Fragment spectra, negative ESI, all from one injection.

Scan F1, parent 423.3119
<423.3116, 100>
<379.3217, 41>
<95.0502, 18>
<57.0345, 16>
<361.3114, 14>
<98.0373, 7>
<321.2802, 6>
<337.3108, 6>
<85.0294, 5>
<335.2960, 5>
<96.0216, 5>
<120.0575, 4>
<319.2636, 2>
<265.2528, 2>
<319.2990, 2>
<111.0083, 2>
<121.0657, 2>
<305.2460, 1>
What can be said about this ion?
Fragments: 379.3217 C24H43O3-, 361.3114 C24H41O2-, 337.3108 C22H41O2-, 321.2802 C21H37O2-, 95.0502 C6H7O-, 57.0345 C3H5O-. The ion is C25H43O5-. CE 27.5.

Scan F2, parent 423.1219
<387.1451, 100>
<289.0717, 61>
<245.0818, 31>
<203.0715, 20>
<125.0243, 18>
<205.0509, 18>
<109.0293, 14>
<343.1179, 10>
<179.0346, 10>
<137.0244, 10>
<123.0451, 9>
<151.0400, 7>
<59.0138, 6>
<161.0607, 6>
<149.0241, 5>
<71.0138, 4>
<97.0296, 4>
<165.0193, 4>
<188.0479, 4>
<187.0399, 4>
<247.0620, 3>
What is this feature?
Peaks explained: 387.1451 C21H23O7-, 289.0717 C15H13O6-, 245.0818 C14H13O4-, 205.0509 C11H9O4-, 203.0715 C12H11O3-, 125.0243 C6H5O3-. Ion C21H24ClO7-, likely [M+Cl]- of C21H24O7; structure open. CE 27.5.

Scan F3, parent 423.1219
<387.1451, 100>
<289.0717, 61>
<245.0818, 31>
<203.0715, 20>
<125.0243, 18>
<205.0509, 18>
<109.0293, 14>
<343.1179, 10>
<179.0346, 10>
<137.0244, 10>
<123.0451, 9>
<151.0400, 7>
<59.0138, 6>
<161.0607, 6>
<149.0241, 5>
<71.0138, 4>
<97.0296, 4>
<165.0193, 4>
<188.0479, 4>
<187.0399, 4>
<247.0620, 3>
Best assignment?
Assigned ions: 387.1451 C21H23O7-, 289.0717 C15H13O6-, 245.0818 C14H13O4-, 205.0509 C11H9O4-, 203.0715 C12H11O3-, 125.0243 C6H5O3-. Ion C21H24ClO7-, likely [M+Cl]- of C21H24O7; structure open. CE 27.5.

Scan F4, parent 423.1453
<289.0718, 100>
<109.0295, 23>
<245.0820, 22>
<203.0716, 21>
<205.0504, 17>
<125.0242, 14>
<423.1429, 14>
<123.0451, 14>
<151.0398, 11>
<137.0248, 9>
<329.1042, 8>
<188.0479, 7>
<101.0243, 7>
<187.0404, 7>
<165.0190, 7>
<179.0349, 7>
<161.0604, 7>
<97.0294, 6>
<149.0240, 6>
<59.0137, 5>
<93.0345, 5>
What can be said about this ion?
Main product ions: 289.0718 C15H13O6-, 245.0820 C14H13O4-, 205.0504 C11H9O4-, 203.0716 C12H11O3-, 125.0242 C6H5O3-, 109.0295 C6H5O2-. Best ion formula, uncertain: C24H23O7-. CE 27.5.

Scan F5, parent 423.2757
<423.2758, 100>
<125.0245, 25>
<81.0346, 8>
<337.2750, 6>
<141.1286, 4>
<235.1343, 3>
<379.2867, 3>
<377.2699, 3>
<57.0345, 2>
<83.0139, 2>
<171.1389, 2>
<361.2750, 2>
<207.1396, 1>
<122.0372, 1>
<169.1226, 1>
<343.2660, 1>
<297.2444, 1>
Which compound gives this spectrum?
Assigned ions: 337.2750 C21H37O3-, 125.0245 C6H5O3-, 81.0346 C5H5O-. The ion is C24H39O6-. Class: Fatty Acyls. CE 27.5.

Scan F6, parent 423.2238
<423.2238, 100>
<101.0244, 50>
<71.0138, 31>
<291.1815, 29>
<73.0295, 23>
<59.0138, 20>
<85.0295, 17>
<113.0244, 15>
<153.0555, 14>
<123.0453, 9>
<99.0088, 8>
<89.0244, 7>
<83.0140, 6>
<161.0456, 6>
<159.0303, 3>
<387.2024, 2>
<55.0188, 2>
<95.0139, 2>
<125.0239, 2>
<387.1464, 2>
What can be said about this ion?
Peaks explained: 291.1815 C14H27O6-, 101.0244 C4H5O3-, 71.0138 C3H3O2-. The ion is C19H35O10-. Class: Fatty Acyls. CE 27.5.

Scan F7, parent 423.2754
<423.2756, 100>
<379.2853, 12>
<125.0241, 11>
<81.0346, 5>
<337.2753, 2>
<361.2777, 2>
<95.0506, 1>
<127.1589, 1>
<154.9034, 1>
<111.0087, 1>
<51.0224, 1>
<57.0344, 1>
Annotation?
Main product ions: 379.2853 C23H39O4-, 337.2753 C21H37O3-, 125.0241 C6H5O3-, 81.0346 C5H5O-. The ion is C24H39O6-. CE 27.5.

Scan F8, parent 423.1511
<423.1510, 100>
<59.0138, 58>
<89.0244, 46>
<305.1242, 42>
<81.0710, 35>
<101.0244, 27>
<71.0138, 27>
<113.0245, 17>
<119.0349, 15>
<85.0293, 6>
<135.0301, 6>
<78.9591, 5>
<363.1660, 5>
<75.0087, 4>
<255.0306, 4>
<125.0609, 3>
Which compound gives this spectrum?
Fragments: 305.1242 C13H21O8-, 89.0244 C3H5O3-, 59.0138 C2H3O2-. The ion is C17H27O12-. CE 27.5.

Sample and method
Species named by the depositors: Taxus wallichiana var. chinensis
Mass spectrometer: Q Exactive
Dataset: Reference metabolome of Taxus wallichiana var. chinensis, several tissues, redundant spectra removed
